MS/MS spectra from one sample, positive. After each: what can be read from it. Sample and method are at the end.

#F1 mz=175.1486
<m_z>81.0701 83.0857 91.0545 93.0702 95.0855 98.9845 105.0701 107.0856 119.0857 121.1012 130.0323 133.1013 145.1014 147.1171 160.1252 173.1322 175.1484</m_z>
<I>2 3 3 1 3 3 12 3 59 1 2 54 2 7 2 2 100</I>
<label>"" "C6H11+ loss of C7H8" "C7H7+ loss of C6H12" "" "C7H11+ loss of C6H8" "" "C8H9+ loss of C5H10" "C8H11+ loss of C5H8" "C9H11+ loss of C4H8" "" "" "C10H13+ loss of C3H6" "" "C11H15+ loss of C2H4" "" "" "C13H19+ (precursor)"</label>
Result: The ion is C13H19+. (p = 1.00). RT 3.0 min.

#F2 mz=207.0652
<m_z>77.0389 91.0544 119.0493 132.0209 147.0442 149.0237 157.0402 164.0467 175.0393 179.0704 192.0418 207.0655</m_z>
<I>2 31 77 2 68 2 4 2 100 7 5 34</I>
<label>"" "C7H7+" "C8H7O+ loss of C3H4O3" "" "C9H7O2+ loss of C2H4O2" "" "" "" "C10H7O3+ loss of CH4O" "C10H11O3+ loss of CO" "" "C11H11O4+ (precursor)"</label>
Result: The ion is C11H11O4+. Likely class: Cinnamic acids and derivatives. (p = 1.00). RT 2.9 min.

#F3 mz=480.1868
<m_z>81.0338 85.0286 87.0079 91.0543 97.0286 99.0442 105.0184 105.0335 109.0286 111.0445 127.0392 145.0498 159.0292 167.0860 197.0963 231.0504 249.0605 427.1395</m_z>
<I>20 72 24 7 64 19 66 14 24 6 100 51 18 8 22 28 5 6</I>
<label>"C5H5O+" "C4H5O2+" "C3H3O3+" "C7H7+" "C5H5O2+" "C5H7O2+" "C3H5O4+" "C7H5O+" "C6H5O2+" "C6H7O2+" "C6H7O3+" "C6H9O4+" "C6H7O5+" "C13H11+" "C14H13O+" "C9H11O7+" "C9H13O8+" "C23H23O8+ loss of 2 H2O + NH3"</label>
Result: C23H30NO10+; most likely C23H26O10 as [M+NH4]+. No structure assigned. (p = 0.97). RT 3.1 min.
Ranked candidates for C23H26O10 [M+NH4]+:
  O=C(O)CC(=O)OCC1OC(OC(c2ccccc2)C(O)c2ccccc2)C(O)C(O)C1O (in silico): 16%
  none of these: 84%

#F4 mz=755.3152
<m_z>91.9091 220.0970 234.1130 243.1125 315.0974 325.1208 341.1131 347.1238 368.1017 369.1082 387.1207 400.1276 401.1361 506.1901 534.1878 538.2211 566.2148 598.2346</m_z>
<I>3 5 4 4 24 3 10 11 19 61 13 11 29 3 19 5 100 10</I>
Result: No confident match or formula. RT 3.0 min.

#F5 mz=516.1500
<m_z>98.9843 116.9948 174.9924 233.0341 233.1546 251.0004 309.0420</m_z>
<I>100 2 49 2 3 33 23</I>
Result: Unknown. RT 3.0 min.

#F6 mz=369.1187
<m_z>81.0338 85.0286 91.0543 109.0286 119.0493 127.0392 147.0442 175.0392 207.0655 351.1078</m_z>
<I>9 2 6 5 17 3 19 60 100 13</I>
<label>"C5H5O+" "" "C7H7+" "C6H5O2+" "C8H7O+" "" "C9H7O2+" "C10H7O3+" "C11H11O4+" "C17H19O8+ loss of H2O"</label>
Result: The ion is C17H21O9+. Likely class: Cinnamic acids and derivatives. (p = 1.00). RT 2.9 min.

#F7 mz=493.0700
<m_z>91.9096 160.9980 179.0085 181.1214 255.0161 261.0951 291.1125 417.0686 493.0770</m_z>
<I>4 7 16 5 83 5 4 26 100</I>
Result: Unassigned. RT 3.0 min.

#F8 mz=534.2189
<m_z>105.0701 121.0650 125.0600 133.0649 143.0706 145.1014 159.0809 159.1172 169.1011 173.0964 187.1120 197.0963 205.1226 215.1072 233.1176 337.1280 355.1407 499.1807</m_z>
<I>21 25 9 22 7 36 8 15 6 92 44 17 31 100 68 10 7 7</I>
<label>"C8H9+" "C8H9O+" "C7H9O2+" "C9H9O+" "C7H11O3+" "C11H13+" "C11H11O+" "C12H15+" "C13H13+" "C12H13O+" "C13H15O+" "C14H13O+" "C13H17O2+" "C14H15O2+" "C14H17O3+" "C17H21O7+" "C17H23O8+" "C23H31O12+ loss of H2O + NH3"</label>
Result: C23H36NO13+; most likely C23H32O13 as [M+NH4]+. No structure assigned. (p = 1.00). RT 2.9 min.

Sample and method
Organism or sample type: Cucumis melo (melon)
Instrument: Q Exactive
Study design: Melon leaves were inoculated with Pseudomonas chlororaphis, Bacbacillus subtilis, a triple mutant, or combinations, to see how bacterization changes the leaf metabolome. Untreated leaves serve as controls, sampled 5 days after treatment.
Sample: material: leaves; treatment: Bacillus subtilis 3610 alone; time: 5 days
Title: bacterized leaves
